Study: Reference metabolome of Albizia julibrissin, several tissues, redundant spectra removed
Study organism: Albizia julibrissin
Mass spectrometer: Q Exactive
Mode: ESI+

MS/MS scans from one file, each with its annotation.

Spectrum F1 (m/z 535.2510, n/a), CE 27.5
(81.0704,1) "C6H9+",
(85.0285,1) "C4H5O2+",
(205.0834,11) "C10H14NaO3+",
(207.0995,2) "C10H16NaO3+",
(223.0941,2) "C10H16NaO4+",
(335.1463,18) "C16H24NaO6+",
(351.1414,10) "C16H24NaO7+",
(353.1570,16) "C16H26NaO7+",
(473.2513,8) "C25H38NaO7+",
(535.2509,100) "C26H40NaO10+ precursor"
ID: Ion C26H40NaO10+, likely [M+Na]+ of C26H40O10; structure open.

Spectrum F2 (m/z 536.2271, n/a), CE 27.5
(76.0223,100) "C2H6NS+",
(81.0342,25) "C5H5O+",
(84.0451,24) "C4H6NO+",
(116.0169,23) "C4H6NOS+",
(162.0219,45) "C5H8NO3S+",
(179.0484,92),
(193.1220,19) "C12H17O2+",
(211.1326,29) "C12H19O3+",
(233.0590,25),
(308.0909,78) "C10H18N3O6S+"
ID: Ion C22H38N3O10S+, likely [M+H]+ of C22H37N3O10S; structure open. Class: Carboxylic acids and derivatives.

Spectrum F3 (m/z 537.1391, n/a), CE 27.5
(93.0704,5) "C7H9+",
(167.0701,6) "C9H11O3+",
(177.0547,5) "C10H9O3+",
(228.0422,6) "C13H8O4+•",
(256.0367,5),
(271.0601,19) "C15H11O5+",
(284.0315,19) "C15H8O6+•",
(299.0549,57) "C16H11O6+",
(327.0499,8) "C17H11O7+",
(537.1392,100) "C28H25O11+ precursor"
ID: Ion formula probably C28H25O11+.
